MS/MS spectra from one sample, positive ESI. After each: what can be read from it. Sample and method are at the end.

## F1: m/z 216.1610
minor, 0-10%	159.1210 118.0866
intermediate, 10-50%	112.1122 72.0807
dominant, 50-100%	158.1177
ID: Ion C11H22NO3+, likely [M+H]+ of C11H21NO3; structure open. Likely class: Carboxylic acids and derivatives. Elutes at 296 s.
Candidates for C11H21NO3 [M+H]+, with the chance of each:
  CCC(C)C(NC(C)CC(C)=O)C(=O)O (0.38)
  CC(=O)CC(C)NC(CC(C)C)C(=O)O (0.03)
  other (0.59)
Peak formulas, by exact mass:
  72.0807 = C4H10N+
  112.1122 = C7H14N+
  118.0866 = C5H12NO2+ (loss of C6H10O)
  158.1177 = C8H16NO2+ (loss of C3H6O)

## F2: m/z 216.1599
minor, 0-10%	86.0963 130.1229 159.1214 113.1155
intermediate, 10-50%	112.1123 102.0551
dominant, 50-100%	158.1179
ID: Ion C11H22NO3+, likely [M+H]+ of C11H21NO3; structure open. Likely class: Carboxylic acids and derivatives. Elutes at 325 s.
Candidates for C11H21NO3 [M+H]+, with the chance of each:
  CCC(C)C(NC(C)CC(C)=O)C(=O)O (0.38)
  CC(=O)CC(C)NC(CC(C)C)C(=O)O (0.03)
  other (0.59)
Peak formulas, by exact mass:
  86.0963 = C5H12N+
  102.0551 = C4H8NO2+
  112.1123 = C7H14N+
  130.1229 = C7H16NO+ (loss of C4H6O2)
  158.1179 = C8H16NO2+ (loss of C3H6O)

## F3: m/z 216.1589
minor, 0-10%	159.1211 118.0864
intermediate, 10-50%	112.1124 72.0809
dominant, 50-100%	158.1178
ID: Ion C11H22NO3+, likely [M+H]+ of C11H21NO3; structure open. Likely class: Carboxylic acids and derivatives. Elutes at 294 s.
Candidates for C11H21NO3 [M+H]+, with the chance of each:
  CCC(C)C(NC(C)CC(C)=O)C(=O)O (0.38)
  CC(=O)CC(C)NC(CC(C)C)C(=O)O (0.03)
  other (0.59)
Peak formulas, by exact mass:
  72.0809 = C4H10N+
  112.1124 = C7H14N+
  118.0864 = C5H12NO2+ (loss of C6H10O)
  158.1178 = C8H16NO2+ (loss of C3H6O)

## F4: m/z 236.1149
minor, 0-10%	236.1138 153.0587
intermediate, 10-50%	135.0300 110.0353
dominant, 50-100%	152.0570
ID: Ion C10H14N5O2+, likely [M+H]+ of C10H13N5O2; structure open. Likely class: Imidazopyrimidines. Elutes at 324 s.
Candidates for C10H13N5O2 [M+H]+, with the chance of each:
  3-methyl-N-(6-oxo-1,7-dihydropurin-2-yl)butanamide, CC(C)CC(=O)Nc1nc2nc[nH]c2c(=O)[nH]1 (0.18)
  N-(6-oxo-1,7-dihydropurin-2-yl)pentanamide, CCCCC(=O)Nc1nc2nc[nH]c2c(=O)[nH]1 (0.06)
  6-(tetrahydrofuran-2-ylmethoxy)-9H-purin-2-amine, Nc1nc(OCC2CCCO2)c2nc[nH]c2n1 (0.04)
  other (0.72)
Peak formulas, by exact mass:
  110.0353 = C4H4N3O+
  135.0300 = C5H3N4O+
  152.0570 = C5H6N5O+ (loss of C5H8O)
  236.1138 = C10H14N5O2+ (precursor)

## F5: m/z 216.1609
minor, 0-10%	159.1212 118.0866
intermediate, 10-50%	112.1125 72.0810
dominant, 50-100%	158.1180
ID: Ion C11H22NO3+, likely [M+H]+ of C11H21NO3; structure open. Likely class: Carboxylic acids and derivatives. Elutes at 293 s.
Candidates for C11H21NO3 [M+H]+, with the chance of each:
  CCC(C)C(NC(C)CC(C)=O)C(=O)O (0.38)
  CC(=O)CC(C)NC(CC(C)C)C(=O)O (0.03)
  other (0.59)
Peak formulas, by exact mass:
  72.0810 = C4H10N+
  112.1125 = C7H14N+
  118.0866 = C5H12NO2+ (loss of C6H10O)
  158.1180 = C8H16NO2+ (loss of C3H6O)

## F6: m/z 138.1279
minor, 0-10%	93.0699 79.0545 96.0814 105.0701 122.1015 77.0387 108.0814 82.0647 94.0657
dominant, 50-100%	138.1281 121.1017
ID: The ion is C9H16N+. Elutes at 326 s.
Peak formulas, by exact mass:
  79.0545 = C6H7+ (loss of C3H9N)
  82.0647 = C5H8N+ (loss of C4H8)
  93.0699 = C7H9+ (loss of C2H7N)
  94.0657 = C6H8N+ (loss of C3H8)
  96.0814 = C6H10N+ (loss of C3H6)
  108.0814 = C7H10N+ (loss of C2H6)
  121.1017 = C9H13+ (loss of NH3)
  138.1281 = C9H16N+ (precursor)

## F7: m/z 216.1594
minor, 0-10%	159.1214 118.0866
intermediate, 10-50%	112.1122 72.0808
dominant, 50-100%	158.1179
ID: Ion C11H22NO3+, likely [M+H]+ of C11H21NO3; structure open. Likely class: Carboxylic acids and derivatives. Elutes at 291 s.
Candidates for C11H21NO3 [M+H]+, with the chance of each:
  CCC(C)C(NC(C)CC(C)=O)C(=O)O (0.38)
  CC(=O)CC(C)NC(CC(C)C)C(=O)O (0.03)
  other (0.59)
Peak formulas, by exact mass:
  72.0808 = C4H10N+
  112.1122 = C7H14N+
  118.0866 = C5H12NO2+ (loss of C6H10O)
  158.1179 = C8H16NO2+ (loss of C3H6O)

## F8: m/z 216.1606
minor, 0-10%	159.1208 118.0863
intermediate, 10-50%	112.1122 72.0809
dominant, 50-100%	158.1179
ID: Ion C11H22NO3+, likely [M+H]+ of C11H21NO3; structure open. Likely class: Carboxylic acids and derivatives. Elutes at 286 s.
Candidates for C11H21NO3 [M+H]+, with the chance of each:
  CCC(C)C(NC(C)CC(C)=O)C(=O)O (0.38)
  CC(=O)CC(C)NC(CC(C)C)C(=O)O (0.03)
  other (0.59)
Peak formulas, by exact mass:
  72.0809 = C4H10N+
  112.1122 = C7H14N+
  118.0863 = C5H12NO2+ (loss of C6H10O)
  158.1179 = C8H16NO2+ (loss of C3H6O)

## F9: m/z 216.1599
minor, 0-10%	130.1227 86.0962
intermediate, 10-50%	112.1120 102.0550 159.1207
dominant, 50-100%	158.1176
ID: Ion C11H22NO3+, likely [M+H]+ of C11H21NO3; structure open. Likely class: Carboxylic acids and derivatives. Elutes at 330 s.
Candidates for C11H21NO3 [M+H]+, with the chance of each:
  CCC(C)C(NC(C)CC(C)=O)C(=O)O (0.38)
  CC(=O)CC(C)NC(CC(C)C)C(=O)O (0.03)
  other (0.59)
Peak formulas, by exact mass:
  86.0962 = C5H12N+
  102.0550 = C4H8NO2+
  112.1120 = C7H14N+
  130.1227 = C7H16NO+ (loss of C4H6O2)
  158.1176 = C8H16NO2+ (loss of C3H6O)

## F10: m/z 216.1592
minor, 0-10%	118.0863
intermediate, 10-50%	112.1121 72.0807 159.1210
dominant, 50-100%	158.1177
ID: Ion C11H22NO3+, likely [M+H]+ of C11H21NO3; structure open. Likely class: Carboxylic acids and derivatives. Elutes at 283 s.
Candidates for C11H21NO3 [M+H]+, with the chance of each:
  CCC(C)C(NC(C)CC(C)=O)C(=O)O (0.38)
  CC(=O)CC(C)NC(CC(C)C)C(=O)O (0.03)
  other (0.59)
Peak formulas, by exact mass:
  72.0807 = C4H10N+
  112.1121 = C7H14N+
  118.0863 = C5H12NO2+ (loss of C6H10O)
  158.1177 = C8H16NO2+ (loss of C3H6O)

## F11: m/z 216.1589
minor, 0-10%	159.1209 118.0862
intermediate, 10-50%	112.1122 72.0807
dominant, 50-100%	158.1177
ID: Ion C11H22NO3+, likely [M+H]+ of C11H21NO3; structure open. Likely class: Carboxylic acids and derivatives. Elutes at 285 s.
Candidates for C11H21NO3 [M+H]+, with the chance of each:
  CCC(C)C(NC(C)CC(C)=O)C(=O)O (0.38)
  CC(=O)CC(C)NC(CC(C)C)C(=O)O (0.03)
  other (0.59)
Peak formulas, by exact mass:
  72.0807 = C4H10N+
  112.1122 = C7H14N+
  118.0862 = C5H12NO2+ (loss of C6H10O)
  158.1177 = C8H16NO2+ (loss of C3H6O)

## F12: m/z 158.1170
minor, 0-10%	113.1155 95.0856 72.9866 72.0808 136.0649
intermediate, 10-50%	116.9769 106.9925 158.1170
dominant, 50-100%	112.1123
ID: Ion C8H16NO2+, likely [M+H]+ of C8H15NO2; structure open. Elutes at 295 s.
Candidates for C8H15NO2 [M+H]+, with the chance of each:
  NC(C(=O)O)C1CCCCC1 (0.05)
  2-aminooct-7-enoic acid, C=CCCCCC(N)C(=O)O (0.05)
  other (0.90)
Peak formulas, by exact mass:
  72.0808 = C4H10N+ (loss of C4H6O2)
  95.0856 = C7H11+ (loss of CH5NO2)
  112.1123 = C7H14N+ (loss of CH2O2)
  158.1170 = C8H16NO2+ (precursor)

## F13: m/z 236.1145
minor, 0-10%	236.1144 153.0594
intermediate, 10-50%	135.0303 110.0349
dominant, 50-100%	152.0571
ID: Ion C10H14N5O2+, likely [M+H]+ of C10H13N5O2; structure open. Likely class: Imidazopyrimidines. Elutes at 321 s.
Candidates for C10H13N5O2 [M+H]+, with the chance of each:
  3-methyl-N-(6-oxo-1,7-dihydropurin-2-yl)butanamide, CC(C)CC(=O)Nc1nc2nc[nH]c2c(=O)[nH]1 (0.18)
  N-(6-oxo-1,7-dihydropurin-2-yl)pentanamide, CCCCC(=O)Nc1nc2nc[nH]c2c(=O)[nH]1 (0.06)
  6-(tetrahydrofuran-2-ylmethoxy)-9H-purin-2-amine, Nc1nc(OCC2CCCO2)c2nc[nH]c2n1 (0.04)
  other (0.72)
Peak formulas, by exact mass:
  110.0349 = C4H4N3O+
  135.0303 = C5H3N4O+
  152.0571 = C5H6N5O+ (loss of C5H8O)
  236.1144 = C10H14N5O2+ (precursor)

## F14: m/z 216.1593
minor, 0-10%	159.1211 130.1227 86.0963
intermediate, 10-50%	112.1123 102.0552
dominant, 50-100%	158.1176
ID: Ion C11H22NO3+, likely [M+H]+ of C11H21NO3; structure open. Likely class: Carboxylic acids and derivatives. Elutes at 322 s.
Candidates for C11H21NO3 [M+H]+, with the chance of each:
  CCC(C)C(NC(C)CC(C)=O)C(=O)O (0.38)
  CC(=O)CC(C)NC(CC(C)C)C(=O)O (0.03)
  other (0.59)
Peak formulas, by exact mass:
  86.0963 = C5H12N+
  102.0552 = C4H8NO2+
  112.1123 = C7H14N+
  130.1227 = C7H16NO+ (loss of C4H6O2)
  158.1176 = C8H16NO2+ (loss of C3H6O)

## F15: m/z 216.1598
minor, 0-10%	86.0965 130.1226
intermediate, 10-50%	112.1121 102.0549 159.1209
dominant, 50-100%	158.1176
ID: Ion C11H22NO3+, likely [M+H]+ of C11H21NO3; structure open. Elutes at 328 s.
Candidates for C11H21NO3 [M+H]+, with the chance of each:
  CCC(C)C(NC(C)CC(C)=O)C(=O)O (0.38)
  CC(=O)CC(C)NC(CC(C)C)C(=O)O (0.03)
  other (0.59)
Peak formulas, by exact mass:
  86.0965 = C5H12N+
  102.0549 = C4H8NO2+
  112.1121 = C7H14N+
  130.1226 = C7H16NO+ (loss of C4H6O2)
  158.1176 = C8H16NO2+ (loss of C3H6O)

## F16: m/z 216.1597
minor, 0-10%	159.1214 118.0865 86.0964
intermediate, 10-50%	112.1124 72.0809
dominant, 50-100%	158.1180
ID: Ion C11H22NO3+, likely [M+H]+ of C11H21NO3; structure open. Likely class: Carboxylic acids and derivatives. Elutes at 288 s.
Candidates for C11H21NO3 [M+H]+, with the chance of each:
  CCC(C)C(NC(C)CC(C)=O)C(=O)O (0.38)
  CC(=O)CC(C)NC(CC(C)C)C(=O)O (0.03)
  other (0.59)
Peak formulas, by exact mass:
  72.0809 = C4H10N+
  86.0964 = C5H12N+
  112.1124 = C7H14N+
  118.0865 = C5H12NO2+ (loss of C6H10O)
  158.1180 = C8H16NO2+ (loss of C3H6O)

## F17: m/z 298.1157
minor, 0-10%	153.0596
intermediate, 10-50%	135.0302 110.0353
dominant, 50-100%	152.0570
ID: The ion is C11H16N5O5+. Elutes at 309 s.
Peak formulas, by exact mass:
  110.0353 = C4H4N3O+
  135.0302 = C5H3N4O+
  152.0570 = C5H6N5O+

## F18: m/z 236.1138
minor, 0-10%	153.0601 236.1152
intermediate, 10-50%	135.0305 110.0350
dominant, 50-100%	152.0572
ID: Ion C10H14N5O2+, likely [M+H]+ of C10H13N5O2; structure open. Likely class: Imidazopyrimidines. Elutes at 326 s.
Candidates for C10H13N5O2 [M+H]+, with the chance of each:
  3-methyl-N-(6-oxo-1,7-dihydropurin-2-yl)butanamide, CC(C)CC(=O)Nc1nc2nc[nH]c2c(=O)[nH]1 (0.18)
  N-(6-oxo-1,7-dihydropurin-2-yl)pentanamide, CCCCC(=O)Nc1nc2nc[nH]c2c(=O)[nH]1 (0.06)
  6-(tetrahydrofuran-2-ylmethoxy)-9H-purin-2-amine, Nc1nc(OCC2CCCO2)c2nc[nH]c2n1 (0.04)
  other (0.72)
Peak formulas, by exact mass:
  110.0350 = C4H4N3O+
  135.0305 = C5H3N4O+
  152.0572 = C5H6N5O+ (loss of C5H8O)
  236.1152 = C10H14N5O2+ (precursor)

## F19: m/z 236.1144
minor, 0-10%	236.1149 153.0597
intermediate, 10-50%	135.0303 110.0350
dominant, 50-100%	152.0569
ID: Ion C10H14N5O2+, likely [M+H]+ of C10H13N5O2; structure open. Elutes at 317 s.
Candidates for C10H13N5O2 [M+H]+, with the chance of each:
  3-methyl-N-(6-oxo-1,7-dihydropurin-2-yl)butanamide, CC(C)CC(=O)Nc1nc2nc[nH]c2c(=O)[nH]1 (0.18)
  N-(6-oxo-1,7-dihydropurin-2-yl)pentanamide, CCCCC(=O)Nc1nc2nc[nH]c2c(=O)[nH]1 (0.06)
  6-(tetrahydrofuran-2-ylmethoxy)-9H-purin-2-amine, Nc1nc(OCC2CCCO2)c2nc[nH]c2n1 (0.04)
  other (0.72)
Peak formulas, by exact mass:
  110.0350 = C4H4N3O+
  135.0303 = C5H3N4O+
  152.0569 = C5H6N5O+ (loss of C5H8O)
  236.1149 = C10H14N5O2+ (precursor)

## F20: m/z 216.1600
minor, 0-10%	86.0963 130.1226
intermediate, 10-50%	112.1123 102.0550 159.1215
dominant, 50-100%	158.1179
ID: Ion C11H22NO3+, likely [M+H]+ of C11H21NO3; structure open. Likely class: Carboxylic acids and derivatives. Elutes at 324 s.
Candidates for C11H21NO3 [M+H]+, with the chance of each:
  CCC(C)C(NC(C)CC(C)=O)C(=O)O (0.38)
  CC(=O)CC(C)NC(CC(C)C)C(=O)O (0.03)
  other (0.59)
Peak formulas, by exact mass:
  86.0963 = C5H12N+
  102.0550 = C4H8NO2+
  112.1123 = C7H14N+
  130.1226 = C7H16NO+ (loss of C4H6O2)
  158.1179 = C8H16NO2+ (loss of C3H6O)

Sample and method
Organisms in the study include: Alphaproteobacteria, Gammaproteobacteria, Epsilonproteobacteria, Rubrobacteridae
Mass spectrometer: maXis
Method: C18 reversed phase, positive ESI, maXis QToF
Extract: acetone extract of biomass
Material: bacterial cells
Study: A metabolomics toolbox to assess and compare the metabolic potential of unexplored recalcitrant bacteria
